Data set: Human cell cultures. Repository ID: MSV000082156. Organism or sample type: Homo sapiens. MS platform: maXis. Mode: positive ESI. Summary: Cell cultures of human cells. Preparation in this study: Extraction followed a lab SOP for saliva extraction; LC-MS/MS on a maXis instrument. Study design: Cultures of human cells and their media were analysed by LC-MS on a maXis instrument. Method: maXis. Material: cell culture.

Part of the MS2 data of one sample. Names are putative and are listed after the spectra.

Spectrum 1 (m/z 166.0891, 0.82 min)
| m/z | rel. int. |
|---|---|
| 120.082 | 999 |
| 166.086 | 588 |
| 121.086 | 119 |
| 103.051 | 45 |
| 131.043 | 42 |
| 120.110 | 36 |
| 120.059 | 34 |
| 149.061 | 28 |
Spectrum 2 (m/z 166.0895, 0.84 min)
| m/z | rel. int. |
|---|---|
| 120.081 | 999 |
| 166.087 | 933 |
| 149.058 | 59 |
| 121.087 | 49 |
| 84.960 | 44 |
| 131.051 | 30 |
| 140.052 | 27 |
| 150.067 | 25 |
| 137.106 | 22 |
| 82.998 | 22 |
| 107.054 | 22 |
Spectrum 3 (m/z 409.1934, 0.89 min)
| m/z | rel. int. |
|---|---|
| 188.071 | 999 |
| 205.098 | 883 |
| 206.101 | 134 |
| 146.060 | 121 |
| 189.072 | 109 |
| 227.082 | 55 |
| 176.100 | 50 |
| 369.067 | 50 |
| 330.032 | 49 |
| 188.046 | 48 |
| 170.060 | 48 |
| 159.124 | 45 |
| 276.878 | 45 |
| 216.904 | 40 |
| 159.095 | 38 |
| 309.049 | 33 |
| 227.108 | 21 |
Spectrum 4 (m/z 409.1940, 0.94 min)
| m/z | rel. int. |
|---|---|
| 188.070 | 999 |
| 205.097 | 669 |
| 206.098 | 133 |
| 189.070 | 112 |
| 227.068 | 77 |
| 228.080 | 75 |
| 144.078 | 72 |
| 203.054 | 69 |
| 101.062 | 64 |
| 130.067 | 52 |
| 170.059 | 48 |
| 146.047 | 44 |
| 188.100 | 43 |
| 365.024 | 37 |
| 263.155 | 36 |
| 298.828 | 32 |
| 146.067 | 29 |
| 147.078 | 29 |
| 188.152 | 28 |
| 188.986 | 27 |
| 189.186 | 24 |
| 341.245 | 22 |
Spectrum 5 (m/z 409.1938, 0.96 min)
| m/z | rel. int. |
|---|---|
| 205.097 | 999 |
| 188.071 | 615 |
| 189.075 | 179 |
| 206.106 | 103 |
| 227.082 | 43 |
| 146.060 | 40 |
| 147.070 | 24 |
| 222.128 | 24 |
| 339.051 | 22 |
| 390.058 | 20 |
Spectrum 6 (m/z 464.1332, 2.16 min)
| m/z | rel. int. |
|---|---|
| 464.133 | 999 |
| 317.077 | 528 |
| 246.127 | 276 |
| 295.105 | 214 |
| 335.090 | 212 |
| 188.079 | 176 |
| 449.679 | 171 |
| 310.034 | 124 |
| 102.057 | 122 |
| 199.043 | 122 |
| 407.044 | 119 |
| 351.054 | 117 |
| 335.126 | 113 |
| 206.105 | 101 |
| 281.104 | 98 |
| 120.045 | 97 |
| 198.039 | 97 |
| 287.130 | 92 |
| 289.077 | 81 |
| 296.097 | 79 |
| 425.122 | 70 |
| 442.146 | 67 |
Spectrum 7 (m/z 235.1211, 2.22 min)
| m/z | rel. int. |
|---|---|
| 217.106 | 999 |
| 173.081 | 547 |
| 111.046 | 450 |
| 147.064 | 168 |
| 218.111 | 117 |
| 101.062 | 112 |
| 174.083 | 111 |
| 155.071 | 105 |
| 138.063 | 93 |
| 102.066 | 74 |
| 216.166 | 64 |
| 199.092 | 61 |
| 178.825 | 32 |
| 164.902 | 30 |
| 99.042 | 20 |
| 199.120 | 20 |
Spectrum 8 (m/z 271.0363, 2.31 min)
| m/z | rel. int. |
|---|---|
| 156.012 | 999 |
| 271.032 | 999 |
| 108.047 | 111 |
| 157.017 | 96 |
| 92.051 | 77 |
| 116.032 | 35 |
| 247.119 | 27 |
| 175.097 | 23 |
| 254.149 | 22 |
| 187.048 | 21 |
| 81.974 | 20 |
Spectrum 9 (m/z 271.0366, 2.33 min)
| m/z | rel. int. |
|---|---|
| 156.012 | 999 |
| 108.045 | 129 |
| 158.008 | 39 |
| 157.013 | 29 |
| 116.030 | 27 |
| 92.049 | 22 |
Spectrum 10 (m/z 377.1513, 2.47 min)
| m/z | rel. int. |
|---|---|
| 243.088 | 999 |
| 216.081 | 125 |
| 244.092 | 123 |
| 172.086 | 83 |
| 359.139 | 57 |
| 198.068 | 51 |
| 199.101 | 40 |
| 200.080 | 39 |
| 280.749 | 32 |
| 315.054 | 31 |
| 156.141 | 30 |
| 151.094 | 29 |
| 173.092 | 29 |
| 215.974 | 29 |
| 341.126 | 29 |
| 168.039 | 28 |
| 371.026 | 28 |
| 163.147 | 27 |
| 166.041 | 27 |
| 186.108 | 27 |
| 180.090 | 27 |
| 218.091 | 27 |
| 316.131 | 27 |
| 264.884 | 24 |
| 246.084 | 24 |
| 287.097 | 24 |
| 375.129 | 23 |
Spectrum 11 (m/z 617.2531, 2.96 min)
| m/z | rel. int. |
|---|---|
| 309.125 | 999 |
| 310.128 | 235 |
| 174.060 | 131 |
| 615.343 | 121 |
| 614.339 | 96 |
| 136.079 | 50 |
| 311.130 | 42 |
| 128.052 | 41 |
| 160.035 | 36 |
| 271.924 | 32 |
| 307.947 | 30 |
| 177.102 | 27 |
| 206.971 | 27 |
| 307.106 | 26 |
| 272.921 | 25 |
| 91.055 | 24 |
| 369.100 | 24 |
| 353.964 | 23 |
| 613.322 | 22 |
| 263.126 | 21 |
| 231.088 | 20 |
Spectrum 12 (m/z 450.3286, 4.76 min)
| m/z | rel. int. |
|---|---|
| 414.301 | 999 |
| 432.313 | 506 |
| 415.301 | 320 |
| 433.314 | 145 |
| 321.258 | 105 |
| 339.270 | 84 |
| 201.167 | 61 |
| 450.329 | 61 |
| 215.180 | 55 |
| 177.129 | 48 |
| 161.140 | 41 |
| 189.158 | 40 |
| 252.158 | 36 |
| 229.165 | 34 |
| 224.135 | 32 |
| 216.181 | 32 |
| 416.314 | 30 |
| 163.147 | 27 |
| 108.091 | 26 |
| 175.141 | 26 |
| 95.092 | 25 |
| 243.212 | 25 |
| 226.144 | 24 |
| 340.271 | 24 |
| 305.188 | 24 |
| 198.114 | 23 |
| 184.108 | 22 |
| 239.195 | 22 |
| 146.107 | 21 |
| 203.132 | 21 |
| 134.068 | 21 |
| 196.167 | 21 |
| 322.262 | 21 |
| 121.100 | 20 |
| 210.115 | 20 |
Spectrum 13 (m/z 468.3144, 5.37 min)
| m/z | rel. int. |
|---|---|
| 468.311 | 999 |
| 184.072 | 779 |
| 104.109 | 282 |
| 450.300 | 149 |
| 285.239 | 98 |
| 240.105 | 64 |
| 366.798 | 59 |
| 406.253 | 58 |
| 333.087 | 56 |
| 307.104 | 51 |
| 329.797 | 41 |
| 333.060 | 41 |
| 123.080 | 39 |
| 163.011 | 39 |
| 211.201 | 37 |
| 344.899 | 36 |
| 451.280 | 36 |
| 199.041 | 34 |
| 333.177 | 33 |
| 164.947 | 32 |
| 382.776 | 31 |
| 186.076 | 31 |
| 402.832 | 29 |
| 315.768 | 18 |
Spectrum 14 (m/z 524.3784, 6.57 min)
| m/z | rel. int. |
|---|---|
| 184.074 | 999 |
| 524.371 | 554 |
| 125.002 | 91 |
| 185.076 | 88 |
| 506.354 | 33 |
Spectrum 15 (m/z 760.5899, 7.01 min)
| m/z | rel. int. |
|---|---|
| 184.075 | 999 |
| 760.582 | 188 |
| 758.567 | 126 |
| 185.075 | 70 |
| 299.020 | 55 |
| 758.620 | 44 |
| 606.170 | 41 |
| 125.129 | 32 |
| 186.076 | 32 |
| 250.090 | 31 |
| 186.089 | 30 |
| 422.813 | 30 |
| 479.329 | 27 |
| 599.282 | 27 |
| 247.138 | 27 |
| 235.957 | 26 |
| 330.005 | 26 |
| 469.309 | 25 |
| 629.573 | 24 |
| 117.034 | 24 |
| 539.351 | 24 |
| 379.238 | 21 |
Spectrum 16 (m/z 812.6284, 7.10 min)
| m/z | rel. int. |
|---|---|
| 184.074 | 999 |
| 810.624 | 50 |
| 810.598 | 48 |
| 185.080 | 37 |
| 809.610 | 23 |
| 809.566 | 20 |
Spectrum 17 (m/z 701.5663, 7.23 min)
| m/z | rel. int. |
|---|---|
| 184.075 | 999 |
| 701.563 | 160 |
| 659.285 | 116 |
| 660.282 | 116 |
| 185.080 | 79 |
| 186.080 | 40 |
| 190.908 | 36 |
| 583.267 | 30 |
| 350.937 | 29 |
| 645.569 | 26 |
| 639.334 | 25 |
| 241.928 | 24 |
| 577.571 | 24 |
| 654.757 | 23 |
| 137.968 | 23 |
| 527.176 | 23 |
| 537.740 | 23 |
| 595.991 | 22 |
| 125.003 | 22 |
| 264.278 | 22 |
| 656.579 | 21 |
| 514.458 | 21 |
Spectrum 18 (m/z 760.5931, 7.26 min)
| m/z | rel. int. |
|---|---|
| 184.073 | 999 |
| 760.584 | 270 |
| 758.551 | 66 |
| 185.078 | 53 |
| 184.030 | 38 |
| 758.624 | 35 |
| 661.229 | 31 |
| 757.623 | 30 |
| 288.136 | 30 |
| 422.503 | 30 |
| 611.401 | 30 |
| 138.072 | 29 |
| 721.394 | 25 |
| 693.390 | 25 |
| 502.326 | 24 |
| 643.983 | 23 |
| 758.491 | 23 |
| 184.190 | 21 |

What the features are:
1 (166.0891): Best structure, with high confidence: Phenylalanine, NC(Cc1ccccc1)C(=O)O (C9H11NO2, [M+H]+). Class: Carboxylic acids and derivatives.
Assigned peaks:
- 120.082: C8H10N+ phenylalanine immonium
- 166.086: C9H12NO2+ precursor
Structure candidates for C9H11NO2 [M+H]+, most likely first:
- Phenylalanine, NC(Cc1ccccc1)C(=O)O 0.92
- other 0.08
2 (166.0895): Best structure, with high confidence: Phenylalanine, NC(Cc1ccccc1)C(=O)O (C9H11NO2, [M+H]+). Class: Carboxylic acids and derivatives.
Assigned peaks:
- 120.081: C8H10N+ phenylalanine immonium
- 166.087: C9H12NO2+ precursor
Structure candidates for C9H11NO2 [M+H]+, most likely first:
- Phenylalanine, NC(Cc1ccccc1)C(=O)O 0.92
- other 0.08
3 (409.1934): Composition C22H25N4O4+; not identified further. (p = 0.99).
Assigned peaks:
- 146.060: C9H8NO+
- 159.124: C6H15N4O+
- 188.046: C9H6N3O2+
- 188.071: C11H10NO2+
- 205.098: C11H13N2O2+
- 227.082: C13H11N2O2+ loss of C9H14N2O2
4 (409.1940): Composition C22H25N4O4+; not identified further. Class: Indoles and derivatives.
Assigned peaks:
- 130.067: C9H8N+
- 144.078: C5H10N3O2+
- 188.070: C11H10NO2+
- 189.070: C15H9+
- 205.097: C11H13N2O2+
- 228.080: C17H10N+ loss of C5H15N3O4
5 (409.1938): Composition C22H25N4O4+; not identified further. Class: Indoles and derivatives. (p = 0.99).
Assigned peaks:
- 146.060: C9H8NO+
- 188.071: C11H10NO2+
- 205.097: C11H13N2O2+
- 227.082: C13H11N2O2+ loss of C9H14N2O2
6 (464.1332): Best structure, with high confidence: folic acid, Nc1nc(=O)c2nc(CNc3ccc(C(=O)NC(CCC(=O)O)C(=O)O)cc3)cnc2[nH]1 (C19H19N7O6, [M+Na]+).
Assigned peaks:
- 102.057: C4H8NO2+
- 120.045: C7H6NO+
- 464.133: C19H19N7NaO6+ precursor
Structure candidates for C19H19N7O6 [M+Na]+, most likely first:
- folic acid, Nc1nc(=O)c2nc(CNc3ccc(C(=O)NC(CCC(=O)O)C(=O)O)cc3)cnc2[nH]1 0.91
- other 0.09
7 (235.1211): Likely formula C10H18O6 ([M+H]+, ion C10H19O6+). (p = 0.95).
Assigned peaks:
- 111.046: C6H7O2+ loss of C4H12O4
- 147.064: C6H11O4+ loss of C4H8O2
- 155.071: C8H11O3+ loss of C2H8O3
- 173.081: C8H13O4+ loss of C2H6O2
- 217.106: C10H17O5+ loss of H2O
Structure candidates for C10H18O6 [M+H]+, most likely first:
- 6-[2-(2-hydroxyethoxy)ethoxy]-6-oxohexanoic acid, O=C(O)CCCCC(=O)OCCOCCO 0.53
- bis(2-hydroxyethyl) hexanedioate, O=C(CCCCC(=O)OCCO)OCCO 0.18
- other 0.29
8 (271.0363): Best structure, with high confidence: sulfamethizole, Cc1nnc(NS(=O)(=O)c2ccc(N)cc2)s1 (C9H10N4O2S2, [M+H]+). Class: Benzene and substituted derivatives. (p = 0.93).
Assigned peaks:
- 92.051: C6H6N+ (piece *c1ccc(N)cc1)
- 156.012: C6H6NO2S+ (piece *S(=O)(=O)c1ccc(N)cc1)
- 271.032: C9H11N4O2S2+ precursor
Structure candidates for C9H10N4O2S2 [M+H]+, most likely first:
- sulfamethizole, Cc1nnc(NS(=O)(=O)c2ccc(N)cc2)s1 0.93
- other 0.07
9 (271.0366): Best structure, with high confidence: sulfamethizole, Cc1nnc(NS(=O)(=O)c2ccc(N)cc2)s1 (C9H10N4O2S2, [M+H]+). Class: Benzene and substituted derivatives.
Assigned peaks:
- 108.045: C6H6NO+ loss of C3H5N3OS2
- 156.012: C6H6NO2S+ (piece *S(=O)(=O)c1ccc(N)cc1)
Structure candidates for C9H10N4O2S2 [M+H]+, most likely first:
- sulfamethizole, Cc1nnc(NS(=O)(=O)c2ccc(N)cc2)s1 0.94
- other 0.06
10 (377.1513): Best structure, with high confidence: Riboflavin, Cc1cc2nc3c(=O)[nH]c(=O)nc-3n(CC(O)C(O)C(O)CO)c2cc1C (C17H20N4O6, [M+H]+). Class: Pteridines and derivatives.
Assigned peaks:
- 172.086: C10H10N3+
- 216.081: C16H10N+ loss of CH11N3O6
- 359.139: C17H19N4O5+ loss of H2O
Structure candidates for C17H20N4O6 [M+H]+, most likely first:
- Riboflavin, Cc1cc2nc3c(=O)[nH]c(=O)nc-3n(CC(O)C(O)C(O)CO)c2cc1C 0.92
- other 0.08
11 (617.2531): Composition C30H41N4O6S2+; not identified further.
Assigned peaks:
- 128.052: C6H10NS+
- 136.079: C5H14NOS+
- 174.060: C7H12NO2S+
Structure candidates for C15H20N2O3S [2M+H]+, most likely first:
- benzylpenilloic acid, CC1(C)SC(CNC(=O)Cc2ccccc2)NC1C(=O)O 0.30
- other 0.70
12 (450.3286): [M+H]+ of C26H43NO5: Glycoursodeoxycholic acid, CC(CCC(=O)NCC(=O)O)C1CCC2C3C(O)CC4CC(O)CCC4(C)C3CCC12C, or an isomer much like it. Class: Steroids and steroid derivatives.
Assigned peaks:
- 177.129: C12H17O+
- 201.167: C15H21+
- 215.180: C16H23+
- 321.258: C24H33+ loss of C2H11NO5
- 339.270: C24H35O+ loss of C2H9NO4
- 414.301: C26H40NO3+ loss of 2 H2O
- 432.313: C26H42NO4+ loss of H2O
13 (468.3144): Composition C22H47NO7P+; not identified further.
Assigned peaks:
- 104.109: C5H14NO+
- 123.080: C8H11O+
- 450.300: C22H45NO6P+ loss of H2O
- 451.280: C22H44O7P+ loss of NH3
- 468.311: C22H47NO7P+ precursor
14 (524.3784): Composition C26H55NO7P+; not identified further. (p = 1.00).
Assigned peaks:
- 125.002: C2H6O4P+
- 184.074: C5H15NO4P+
- 524.371: C26H55NO7P+ precursor
15 (760.5899): Fragments are those of a phosphatidylcholine. Mass fits PC 34:1, C42H82NO8P, as [M+H]+.
16 (812.6284): Likely formula C46H86NO8P ([M+H]+, ion C46H87NO8P+). Class: Glycerophospholipids.
Assigned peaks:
- 184.074: C5H15NO4P+
17 (701.5663): Fragments are those of a sphingomyelin. Mass fits SM 34:2;O2, C39H77N2O6P, as [M+H]+. Sum composition; the individual chains are not resolved.
18 (760.5931): Level 3: PC 34:1 | C42H82NO8P | [M+H]+. Sum composition; the individual chains are not resolved.
Assigned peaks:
- 184.073: C5H15NO4P+
- 760.584: C42H83NO8P+ precursor
